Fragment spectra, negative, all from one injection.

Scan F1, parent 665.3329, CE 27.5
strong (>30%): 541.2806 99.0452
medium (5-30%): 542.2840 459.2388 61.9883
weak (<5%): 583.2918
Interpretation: Not annotated.

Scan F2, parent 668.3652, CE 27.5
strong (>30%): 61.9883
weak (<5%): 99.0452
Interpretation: No confident match or formula.

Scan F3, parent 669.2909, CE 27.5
strong (>30%): 147.0452 [C9H7O2-]
medium (5-30%): 59.0138 [C2H3O2-] 61.9883 99.0452 [C5H7O2-] 587.2845 669.2961 [precursor]
weak (<5%): 555.2592 121.0296 [C7H5O2-] 154.9987
Interpretation: Ion formula C36H45O12-; adduct and structure open.

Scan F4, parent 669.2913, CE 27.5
strong (>30%): 147.0452 [C9H7O2-]
medium (5-30%): 59.0138 [C2H3O2-] 121.0296 [C7H5O2-]
Interpretation: Ion formula C36H45O12-; adduct and structure open.

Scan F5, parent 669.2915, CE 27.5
strong (>30%): 509.2542 [C30H37O7- loss of C6H8O5] 593.2752 99.0452 [C5H7O2-]
medium (5-30%): 427.2121 625.3019 [C35H45O10- loss of CO2] 59.0138 [C2H3O2-] 551.2653 [C32H39O8- loss of C4H6O4] 510.2579 199.0764 [C13H11O2-] 213.0921 [C14H13O2-] 594.2786 541.2815 [C31H41O8- loss of C5H4O4] 61.9883
weak (<5%): 533.2546 [C32H37O7- loss of C4H8O5] 133.0660 [C9H9O-] 198.0688
Interpretation: Ion C36H45O12-, likely [M-H]- of C36H46O12; structure open.

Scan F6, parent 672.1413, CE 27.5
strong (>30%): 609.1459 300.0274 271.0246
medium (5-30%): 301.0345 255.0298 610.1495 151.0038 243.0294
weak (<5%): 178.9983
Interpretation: No annotation.

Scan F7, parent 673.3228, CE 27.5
strong (>30%): 59.0138 [C2H3O2-]
medium (5-30%): 99.0452 [C5H7O2-] 539.2649 [C31H39O8- loss of C5H10O4] 121.0295 [C7H5O2-] 457.2228
weak (<5%): 540.2684
Interpretation: Ion formula C36H49O12-; adduct and structure open.

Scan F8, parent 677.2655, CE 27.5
strong (>30%): 677.2655 [precursor] 265.0927 [C10H17O8-] 103.0400 [C4H7O3-] 59.0138 [C2H3O2-]
medium (5-30%): 85.0295 [C4H5O2-] 71.0138 [C3H3O2-] 453.2123 497.2028 [C24H33O11- loss of C6H12O6] 89.0244 [C3H5O3-] 101.0244 [C4H5O3-] 113.0246 [C5H5O3-] 161.1340 [C12H17-] 187.1128 [C13H15O-] 205.1226 119.0348 [C4H7O4-]
weak (<5%): 57.0343 [C3H5O-] 249.1134 [C14H17O4-] 229.1233 [C15H17O2-]
Interpretation: Ion C30H45O17-, likely [M-H]- of C30H46O17; structure open.

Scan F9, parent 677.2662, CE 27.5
strong (>30%): 677.2656 [precursor] 265.0927 [C10H17O8-] 59.0138 [C2H3O2-] 103.0401 [C4H7O3-]
medium (5-30%): 497.2029 [C24H33O11- loss of C6H12O6] 71.0138 [C3H3O2-] 85.0295 [C4H5O2-] 89.0244 [C3H5O3-] 101.0244 [C4H5O3-] 453.2130 [C23H33O9-] 161.1336 [C12H17-] 205.1233 [C13H17O2-] 187.1131 [C13H15O-] 113.0245 [C5H5O3-] 249.1128 119.0349 [C4H7O4-]
weak (<5%): 57.0345 [C3H5O-] 498.2052 229.1232 [C15H17O2-] 99.0453 [C5H7O2-] 266.0963 291.1237 [C16H19O5-]
Interpretation: Ion C30H45O17-, likely [M-H]- of C30H46O17; structure open.

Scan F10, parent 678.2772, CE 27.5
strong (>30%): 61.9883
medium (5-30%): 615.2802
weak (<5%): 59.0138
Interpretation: Not annotated.

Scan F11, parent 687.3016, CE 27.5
strong (>30%): 595.2546 [C33H39O10- loss of C3H8O3] 59.0138 [C2H3O2-] 99.0452 [C5H7O2-]
medium (5-30%): 596.2578 509.2543 [C30H37O7- loss of C6H10O6] 627.2812 [C34H43O11- loss of C2H4O2] 553.2443 [C31H37O9- loss of C5H10O4] 61.9883 551.2646 427.2116 209.1185 [C12H17O3-] 187.1128 [C13H15O-]
weak (<5%): 223.1338 [C13H19O3-] 513.2142 [C28H33O9- loss of C8H14O4] 161.0974 [C11H13O-]
Interpretation: Ion formula C36H47O13-; adduct and structure open.

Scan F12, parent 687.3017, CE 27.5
strong (>30%): 99.0452 [C5H7O2-] 569.2761 [C32H41O9- loss of C4H6O4] 669.2915 [C36H45O12- loss of H2O] 59.0138 [C2H3O2-] 687.3020 [precursor]
medium (5-30%): 611.2865 [C34H43O10- loss of C2H4O3] 637.2638 597.2694 655.2764 [C35H43O12- loss of CH4O] 71.0138 [C3H3O2-] 527.2670 [C30H39O8- loss of C6H8O5] 627.2808 [C34H43O11- loss of C2H4O2] 539.2664 [C31H39O8- loss of C5H8O5] 670.2935 570.2791 509.2552 [C30H37O7- loss of C6H10O6] 455.2454 [C27H35O6-] 445.2242 [C25H33O7-] 199.0756 593.2770 [C34H41O9- loss of C2H6O4] 513.2484 612.2880
Interpretation: Ion formula C36H47O13-; adduct and structure open.

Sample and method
Study organism: Melia azedarach
MS platform: Q Exactive
Project: Reference metabolome of Melia azedarach, several tissues, redundant spectra removed
